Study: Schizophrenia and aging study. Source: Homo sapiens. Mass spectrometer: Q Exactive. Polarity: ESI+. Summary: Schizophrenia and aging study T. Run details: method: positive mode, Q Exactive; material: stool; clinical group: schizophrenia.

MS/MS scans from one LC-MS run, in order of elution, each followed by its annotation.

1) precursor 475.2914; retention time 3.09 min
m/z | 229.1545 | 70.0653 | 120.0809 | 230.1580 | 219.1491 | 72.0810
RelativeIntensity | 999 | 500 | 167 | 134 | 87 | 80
assignment | C11H21N2O3+ | C4H8N+ | C8H10N+ | - | C13H19N2O+ | C4H10N+
-> Ion formula C25H39N4O5+; adduct and structure open. Class: Polypeptides. (p = 1.00)

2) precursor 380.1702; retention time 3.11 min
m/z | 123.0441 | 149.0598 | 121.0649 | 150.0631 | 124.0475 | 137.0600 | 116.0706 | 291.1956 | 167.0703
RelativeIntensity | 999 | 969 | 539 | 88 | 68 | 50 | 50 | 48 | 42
assignment | C7H7O2+ | C9H9O2+ | C8H9O+ | - | - | C8H9O2+ | - | - | C9H11O3+
-> Ion C19H26NO7+, likely [M+NH4]+ of C19H22O7; structure open. (p = 0.97)

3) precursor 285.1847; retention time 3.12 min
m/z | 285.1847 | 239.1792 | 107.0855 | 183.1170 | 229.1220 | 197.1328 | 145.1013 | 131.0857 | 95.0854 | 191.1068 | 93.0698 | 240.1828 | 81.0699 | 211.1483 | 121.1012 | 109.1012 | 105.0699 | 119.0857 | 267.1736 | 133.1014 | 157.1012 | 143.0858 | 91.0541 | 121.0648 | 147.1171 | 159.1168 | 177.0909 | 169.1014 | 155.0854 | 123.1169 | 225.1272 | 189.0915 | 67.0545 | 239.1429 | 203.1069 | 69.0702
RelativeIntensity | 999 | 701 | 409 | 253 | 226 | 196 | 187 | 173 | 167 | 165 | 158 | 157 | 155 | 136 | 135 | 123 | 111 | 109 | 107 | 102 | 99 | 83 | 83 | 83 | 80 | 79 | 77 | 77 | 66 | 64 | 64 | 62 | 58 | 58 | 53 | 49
assignment | C19H25O2+ (precursor) | C18H23+ (CH2O2 lost) | C8H11+ (C11H14O2 lost) | C14H15+ (C5H10O2 lost) | C15H17O2+ (C4H8 lost) | C15H17+ (C4H8O2 lost) | C11H13+ (C8H12O2 lost) | C10H11+ (C9H14O2 lost) | C7H11+ (C12H14O2 lost) | C12H15O2+ (C7H10 lost) | C7H9+ (C12H16O2 lost) | - | C6H9+ | C16H19+ (C3H6O2 lost) | C9H13+ (C10H12O2 lost) | C8H13+ (C11H12O2 lost) | C8H9+ (C11H16O2 lost) | C9H11+ (C10H14O2 lost) | C19H23O+ (H2O lost) | C10H13+ (C9H12O2 lost) | C12H13+ (C7H12O2 lost) | C11H11+ (C8H14O2 lost) | C7H7+ (C12H18O2 lost) | C8H9O+ (C11H16O lost) | C11H15+ (C8H10O2 lost) | C12H15+ (C7H10O2 lost) | C11H13O2+ (C8H12 lost) | C13H13+ (C6H12O2 lost) | C12H11+ (C7H14O2 lost) | C9H15+ (C10H10O2 lost) | C16H17O+ (C3H8O lost) | C12H13O2+ (C7H12 lost) | C5H7+ | C17H19O+ (C2H6O lost) | C13H15O2+ (C6H10 lost) | C5H9+
-> Ion formula C19H25O2+; adduct and structure open. (p = 1.00)

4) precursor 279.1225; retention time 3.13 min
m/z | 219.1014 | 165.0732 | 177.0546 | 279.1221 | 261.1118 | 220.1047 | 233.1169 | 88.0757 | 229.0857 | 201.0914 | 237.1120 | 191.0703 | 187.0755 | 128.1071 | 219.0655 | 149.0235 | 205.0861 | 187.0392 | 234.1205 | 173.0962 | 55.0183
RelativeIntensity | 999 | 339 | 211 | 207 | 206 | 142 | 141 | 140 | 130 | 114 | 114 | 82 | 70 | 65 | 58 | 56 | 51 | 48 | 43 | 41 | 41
assignment | C13H15O3+ (C2H4O2 lost) | - | C10H9O3+ (C5H10O2 lost) | C15H19O5+ (precursor) | C15H17O4+ (H2O lost) | - | C14H17O3+ (CH2O2 lost) | - | C14H13O3+ (CH6O2 lost) | C13H13O2+ (C2H6O3 lost) | C13H17O4+ (C2H2O lost) | C11H11O3+ (C4H8O2 lost) | C12H11O2+ (C3H8O3 lost) | - | C12H11O4+ (C3H8O lost) | C8H5O3+ (C7H14O2 lost) | C12H13O3+ (C3H6O2 lost) | - | - | C12H13O+ (C3H6O4 lost) | C3H3O+
-> Ion formula C15H19O5+; adduct and structure open. (p = 1.00)

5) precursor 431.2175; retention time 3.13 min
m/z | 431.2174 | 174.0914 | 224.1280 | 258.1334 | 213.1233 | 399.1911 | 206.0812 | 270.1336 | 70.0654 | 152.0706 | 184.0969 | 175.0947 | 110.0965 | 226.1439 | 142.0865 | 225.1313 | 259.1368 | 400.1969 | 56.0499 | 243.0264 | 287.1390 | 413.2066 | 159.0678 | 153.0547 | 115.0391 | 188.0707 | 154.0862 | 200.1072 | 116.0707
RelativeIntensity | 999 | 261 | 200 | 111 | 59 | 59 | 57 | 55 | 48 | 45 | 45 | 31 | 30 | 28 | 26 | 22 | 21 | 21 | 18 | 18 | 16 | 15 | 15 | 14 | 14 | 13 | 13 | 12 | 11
assignment | C23H31N2O6+ (precursor) | C11H12NO+ | C12H18NO3+ | C12H20NO5+ (C11H11NO lost) | C10H17N2O3+ | C22H27N2O5+ (CH4O lost) | C11H12NO3+ | C13H20NO5+ (C10H11NO lost) | C4H8N+ | C8H10NO2+ | C9H14NO3+ | - | C7H12N+ | C12H20NO3+ | C7H12NO2+ | - | - | - | C3H6N+ | - | C16H19N2O3+ (C7H12O3 lost) | C23H29N2O5+ (H2O lost) | - | C8H9O3+ | C5H7O3+ | C11H10NO2+ | C8H12NO2+ | C13H14NO+ | C5H10NO2+
-> Ion C23H31N2O6+, likely [M+H]+ of C23H30N2O6; structure open. (p = 0.98).
Structure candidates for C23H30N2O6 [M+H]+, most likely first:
0.19 CCC1CN2CCC3(OO)C(=Nc4cccc(OC)c43)C2CC1C(=COC)C(=O)OC
0.06 COC(=O)C1C2CC3c4[nH]c5cc(OC)ccc5c4CCN3CC2C(O)C(O)C1OC (in silico)
0.75 other

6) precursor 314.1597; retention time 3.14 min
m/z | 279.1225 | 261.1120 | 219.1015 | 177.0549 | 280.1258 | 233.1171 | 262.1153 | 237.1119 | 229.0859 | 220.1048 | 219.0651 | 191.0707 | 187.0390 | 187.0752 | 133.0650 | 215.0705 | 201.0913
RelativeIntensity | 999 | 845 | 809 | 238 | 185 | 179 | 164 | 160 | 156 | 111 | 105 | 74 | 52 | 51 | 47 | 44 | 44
assignment | C15H19O5+ (H2O + NH3 lost) | C15H17O4+ (2 H2O + NH3 lost) | C13H15O3+ (C2H9NO3 lost) | - | - | C14H17O3+ (CH7NO3 lost) | - | C13H17O4+ (C2H7NO2 lost) | C14H13O3+ (CH11NO3 lost) | - | C12H11O4+ (C3H13NO2 lost) | - | - | C12H11O2+ (C3H13NO4 lost) | C9H9O+ (C6H15NO5 lost) | C13H11O3+ (C2H13NO3 lost) | C13H13O2+ (C2H11NO4 lost)
-> Ion C15H24NO6+, likely [M+NH4]+ of C15H20O6; structure open. (p = 0.98)

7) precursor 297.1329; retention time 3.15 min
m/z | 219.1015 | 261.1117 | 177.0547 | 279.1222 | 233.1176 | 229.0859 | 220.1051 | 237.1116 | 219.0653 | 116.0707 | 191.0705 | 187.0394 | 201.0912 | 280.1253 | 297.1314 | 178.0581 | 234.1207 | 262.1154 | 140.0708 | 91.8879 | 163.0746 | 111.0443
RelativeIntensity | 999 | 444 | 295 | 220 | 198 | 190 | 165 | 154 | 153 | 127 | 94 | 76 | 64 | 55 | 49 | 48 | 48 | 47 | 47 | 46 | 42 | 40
assignment | C13H15O3+ (C2H6O3 lost) | C15H17O4+ (2 H2O lost) | C10H9O3+ (C5H12O3 lost) | C15H19O5+ (H2O lost) | C14H17O3+ (CH2O2 + H2O lost) | C14H13O3+ (CH8O3 lost) | - | C13H17O4+ (C2H4O2 lost) | C12H11O4+ (C3H10O2 lost) | - | C11H11O3+ (C4H10O3 lost) | - | C13H13O2+ (C2H8O4 lost) | - | C15H21O6+ (precursor) | - | - | - | - | - | C10H11O2+ (C5H10O4 lost) | C6H7O2+ (C9H14O4 lost)
-> Ion C15H21O6+, likely [M+H]+ of C15H20O6; structure open. (p = 0.95)

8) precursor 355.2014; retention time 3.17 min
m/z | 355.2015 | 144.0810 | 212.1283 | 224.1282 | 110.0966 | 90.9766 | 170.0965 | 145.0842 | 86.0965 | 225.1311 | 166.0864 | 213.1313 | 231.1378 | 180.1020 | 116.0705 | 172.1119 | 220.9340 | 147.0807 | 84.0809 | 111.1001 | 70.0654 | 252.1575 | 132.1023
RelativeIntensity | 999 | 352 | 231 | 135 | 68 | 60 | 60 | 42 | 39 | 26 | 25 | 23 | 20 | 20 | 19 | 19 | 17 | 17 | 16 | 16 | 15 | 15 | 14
assignment | C21H27N2O3+ (precursor) | C10H10N+ | C11H18NO3+ (C10H9N lost) | C12H18NO3+ (C9H9N lost) | C7H12N+ | - | C12H12N+ (C9H15NO3 lost) | - | C5H12N+ | - | C9H12NO2+ (C12H15NO lost) | - | C15H19O2+ (C6H8N2O lost) | C10H14NO2+ (C11H13NO lost) | C5H10NO2+ | C12H14N+ (C9H13NO3 lost) | - | C10H11O+ | C5H10N+ | - | C4H8N+ | - | C6H14NO2+
-> Ion formula C21H27N2O3+; adduct and structure open. (p = 1.00)

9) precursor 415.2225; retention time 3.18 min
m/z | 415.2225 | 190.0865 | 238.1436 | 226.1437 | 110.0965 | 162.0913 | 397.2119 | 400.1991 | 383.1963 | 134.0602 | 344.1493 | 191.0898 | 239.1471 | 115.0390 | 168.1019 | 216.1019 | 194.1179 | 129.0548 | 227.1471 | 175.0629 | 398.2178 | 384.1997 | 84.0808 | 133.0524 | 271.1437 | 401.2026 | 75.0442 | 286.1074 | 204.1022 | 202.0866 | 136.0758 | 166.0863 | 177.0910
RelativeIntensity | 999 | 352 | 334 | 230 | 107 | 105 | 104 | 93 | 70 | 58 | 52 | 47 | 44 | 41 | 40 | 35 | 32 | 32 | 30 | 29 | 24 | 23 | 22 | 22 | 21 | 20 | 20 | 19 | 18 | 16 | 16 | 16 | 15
assignment | C23H31N2O5+ (precursor) | C11H12NO2+ | C13H20NO3+ (C10H11NO2 lost) | C12H20NO3+ (C11H11NO2 lost) | C7H12N+ | C10H12NO+ | C23H29N2O4+ (H2O lost) | C22H28N2O5+• | C22H27N2O4+ (CH4O lost) | C8H8NO+ | C19H22NO5+ (C4H9N lost) | - | - | C5H7O3+ | C9H14NO2+ | C13H14NO2+ (C10H17NO3 lost) | C11H16NO2+ | C6H9O3+ | - | - | - | - | C5H10N+ | - | C16H19N2O2+ (C7H12O3 lost) | - | C3H7O2+ | C16H16NO4+ (C7H15NO lost) | C12H14NO2+ | C12H12NO2+ | C8H10NO+ | C9H12NO2+ | C11H13O2+
-> Ion formula C23H31N2O5+; adduct and structure open. (p = 1.00)

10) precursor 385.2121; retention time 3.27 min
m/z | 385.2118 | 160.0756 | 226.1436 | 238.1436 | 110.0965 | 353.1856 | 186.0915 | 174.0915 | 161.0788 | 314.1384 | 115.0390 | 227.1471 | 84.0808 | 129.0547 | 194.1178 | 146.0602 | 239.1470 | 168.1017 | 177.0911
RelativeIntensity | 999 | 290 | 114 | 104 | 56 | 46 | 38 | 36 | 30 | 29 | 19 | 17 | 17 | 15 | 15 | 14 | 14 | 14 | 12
assignment | C22H29N2O4+ (precursor) | C10H10NO+ | C12H20NO3+ (C10H9NO lost) | C13H20NO3+ (C9H9NO lost) | C7H12N+ | C21H25N2O3+ (CH4O lost) | C12H12NO+ (C10H17NO3 lost) | C11H12NO+ | - | C18H20NO4+ (C4H9N lost) | C5H7O3+ | - | C5H10N+ | C6H9O3+ | C11H16NO2+ (C11H13NO2 lost) | C9H8NO+ | - | C9H14NO2+ | C11H13O2+
-> Ion formula C22H29N2O4+; adduct and structure open. (p = 1.00)

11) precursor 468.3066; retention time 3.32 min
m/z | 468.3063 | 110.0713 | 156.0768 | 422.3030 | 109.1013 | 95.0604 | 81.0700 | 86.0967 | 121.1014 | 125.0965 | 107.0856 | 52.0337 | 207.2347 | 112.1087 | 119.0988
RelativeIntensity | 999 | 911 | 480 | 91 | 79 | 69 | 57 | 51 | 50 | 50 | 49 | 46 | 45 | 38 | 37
assignment | C24H42N3O6+ (precursor) | C5H8N3+ | C6H10N3O2+ | - | C8H13+ | C5H7N2+ | C6H9+ | C5H12N+ | C9H13+ | C8H13O+ | C8H11+ | - | - | - | -
-> Ion C24H42N3O6+, likely [M+H]+ of C24H41N3O6; structure open. (p = 0.93)

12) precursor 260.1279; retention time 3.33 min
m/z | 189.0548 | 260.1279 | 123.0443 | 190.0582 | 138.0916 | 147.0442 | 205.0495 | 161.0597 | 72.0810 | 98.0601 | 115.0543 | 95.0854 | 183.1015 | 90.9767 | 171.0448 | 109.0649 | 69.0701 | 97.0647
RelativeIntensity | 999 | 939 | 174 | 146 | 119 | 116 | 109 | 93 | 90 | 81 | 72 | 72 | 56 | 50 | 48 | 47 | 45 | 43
assignment | C11H9O3+ (C4H9N lost) | C15H18NO3+ (precursor) | C7H7O2+ (C8H11NO lost) | - | C8H12NO+ (C7H6O2 lost) | C9H7O2+ (C6H11NO lost) | - | C10H9O2+ (C5H9NO lost) | C4H10N+ (C11H8O3 lost) | C5H8NO+ (C10H10O2 lost) | C9H7+ (C6H11NO3 lost) | C7H11+ (C8H7NO3 lost) | C10H15O3+ (C5H3N lost) | - | C11H7O2+ (C4H11NO lost) | C7H9O+ (C8H9NO2 lost) | C5H9+ (C10H9NO3 lost) | C6H9O+ (C9H9NO2 lost)
-> Ion C15H18NO3+, likely [M+H]+ of C15H17NO3; structure open. (p = 0.94).
Structure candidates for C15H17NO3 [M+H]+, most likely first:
0.17 O=C(C=CC=Cc1ccc(O)c(O)c1)N1CCCC1 (in silico)
0.83 other

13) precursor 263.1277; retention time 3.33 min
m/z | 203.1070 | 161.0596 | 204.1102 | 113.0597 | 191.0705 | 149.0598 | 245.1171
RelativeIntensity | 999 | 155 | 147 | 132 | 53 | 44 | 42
assignment | C13H15O2+ (C2H4O2 lost) | C10H9O2+ (C5H10O2 lost) | - | C6H9O2+ (C9H10O2 lost) | C11H11O3+ (C4H8O lost) | C9H9O2+ (C6H10O2 lost) | C15H17O3+ (H2O lost)
-> Ion formula C15H19O4+; adduct and structure open. (p = 1.00)

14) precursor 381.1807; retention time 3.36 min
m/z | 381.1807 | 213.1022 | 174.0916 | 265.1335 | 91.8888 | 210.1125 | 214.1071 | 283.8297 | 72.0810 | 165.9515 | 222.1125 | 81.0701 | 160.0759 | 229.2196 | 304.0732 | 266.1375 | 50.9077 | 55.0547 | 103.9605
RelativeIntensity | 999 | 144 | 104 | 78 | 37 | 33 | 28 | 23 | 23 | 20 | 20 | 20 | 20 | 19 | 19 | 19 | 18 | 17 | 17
assignment | C22H25N2O4+ (precursor) | C13H13N2O+ (C9H12O3 lost) | C11H12NO+ | C17H17N2O+ (C5H8O3 lost) | - | C11H16NO3+ (C11H9NO lost) | - | - | C4H10N+ | - | C12H16NO3+ (C10H9NO lost) | C6H9+ | C10H10NO+ | - | - | - | - | C4H7+ | -
-> Ion formula C22H25N2O4+; adduct and structure open. (p = 0.94)

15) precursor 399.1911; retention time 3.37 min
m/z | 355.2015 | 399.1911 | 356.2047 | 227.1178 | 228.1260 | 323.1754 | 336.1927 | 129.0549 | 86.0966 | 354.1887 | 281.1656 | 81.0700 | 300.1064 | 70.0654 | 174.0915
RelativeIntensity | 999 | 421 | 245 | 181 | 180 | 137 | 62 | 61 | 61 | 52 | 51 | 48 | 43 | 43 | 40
assignment | C21H27N2O3+ (CO2 lost) | C22H27N2O5+ (precursor) | - | C14H15N2O+ (C8H12O4 lost) | C14H16N2O+• | C20H23N2O2+ (C2H4O3 lost) | - | C6H9O3+ | C5H12N+ | - | C18H21N2O+ (C4H6O4 lost) | C6H9+ | - | C4H8N+ | C11H12NO+
-> Ion C22H27N2O5+, likely [M+H]+ of C22H26N2O5; structure open. (p = 0.73)

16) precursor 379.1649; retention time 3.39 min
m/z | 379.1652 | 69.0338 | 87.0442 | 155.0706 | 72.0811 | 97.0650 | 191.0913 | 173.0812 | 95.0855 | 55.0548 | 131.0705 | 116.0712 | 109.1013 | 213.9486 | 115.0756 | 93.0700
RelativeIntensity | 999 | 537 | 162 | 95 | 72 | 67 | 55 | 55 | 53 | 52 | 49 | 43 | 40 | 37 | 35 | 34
assignment | C22H23N2O4+ (precursor) | C4H5O+ | C4H7O2+ | C8H11O3+ | C4H10N+ | C6H9O+ | - | C8H13O4+ | C7H11+ | C4H7+ | C6H11O3+ | C5H10NO2+ | C8H13+ | - | C6H11O2+ | C7H9+
-> Ion formula probably C22H23N2O4+. (p = 0.55)

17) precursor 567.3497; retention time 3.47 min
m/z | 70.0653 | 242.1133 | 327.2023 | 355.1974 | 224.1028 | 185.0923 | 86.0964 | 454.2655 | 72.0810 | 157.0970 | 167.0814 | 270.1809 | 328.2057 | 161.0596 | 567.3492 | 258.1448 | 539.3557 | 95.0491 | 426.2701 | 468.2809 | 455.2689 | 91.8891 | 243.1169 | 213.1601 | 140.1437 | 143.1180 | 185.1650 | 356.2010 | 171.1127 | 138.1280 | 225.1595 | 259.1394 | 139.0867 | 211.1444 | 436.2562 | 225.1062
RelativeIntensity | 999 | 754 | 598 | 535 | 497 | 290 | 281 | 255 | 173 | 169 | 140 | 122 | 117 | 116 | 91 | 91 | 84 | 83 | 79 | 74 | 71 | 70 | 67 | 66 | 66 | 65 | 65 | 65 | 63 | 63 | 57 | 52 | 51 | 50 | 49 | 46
assignment | C4H8N+ | C10H16N3O4+ | C15H27N4O4+ | C16H27N4O5+ | C10H14N3O3+ | C8H13N2O3+ | C5H12N+ | C21H36N5O6+ (C6H11NO lost) | C4H10N+ | C7H13N2O2+ | C8H11N2O2+ | C13H24N3O3+ | - | C10H9O2+ | C27H47N6O7+ (precursor) | C11H20N3O4+ | C26H47N6O6+ (CO lost) | C6H7O+ | C20H36N5O5+ (C7H11NO2 lost) | C22H38N5O6+ (C5H9NO lost) | - | - | - | C11H21N2O2+ | C9H18N+ | C7H15N2O+ | C10H21N2O+ | - | C8H15N2O2+ | C9H16N+ | C12H21N2O2+ | C10H19N4O4+ | C7H11N2O+ | C11H19N2O2+ | C21H34N5O5+ (C6H13NO2 lost) | -
-> Ion C27H47N6O7+, likely [M+H]+ of C27H46N6O7; structure open. (p = 0.95).
Structure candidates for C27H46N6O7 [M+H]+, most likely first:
0.09 Cyclo(glycylleucylvalylleucylprolylseryl), CC(C)CC1N=C(O)C(C(C)C)N=C(O)C(CC(C)C)N=C(O)CN=C(O)C(CO)N=C(O)C2CCCN2C1=O
0.06 CCC(C)C1NC(=O)CNC(=O)C(CO)NC(=O)C2CCCN2C(=O)C(C(C)CC)NC(=O)C(C(C)C)NC1=O (in silico)
0.85 other

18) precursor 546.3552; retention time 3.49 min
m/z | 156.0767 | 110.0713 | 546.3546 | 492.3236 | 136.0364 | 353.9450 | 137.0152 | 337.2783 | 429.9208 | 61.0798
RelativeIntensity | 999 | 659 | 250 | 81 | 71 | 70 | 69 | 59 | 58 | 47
assignment | C6H10N3O2+ | C5H8N3+ | C30H48N3O6+ (precursor) | C30H42N3O3+ (3 H2O lost) | - | - | - | - | - | -
-> Ion C30H48N3O6+, likely [M+H]+ of C30H47N3O6; structure open. (p = 0.97).
Structure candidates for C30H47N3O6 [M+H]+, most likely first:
0.14 His-CA, CC(CCC(=O)NC(Cc1cnc[nH]1)C(=O)O)C1CCC2C3C(O)CC4CC(O)CCC4(C)C3CC(O)C12C
0.08 His-bMCA, CC(CCC(=O)NC(Cc1cnc[nH]1)C(=O)O)C1CCC2C3C(O)C(O)C4CC(O)CCC4(C)C3CCC12C (in silico)
0.78 other
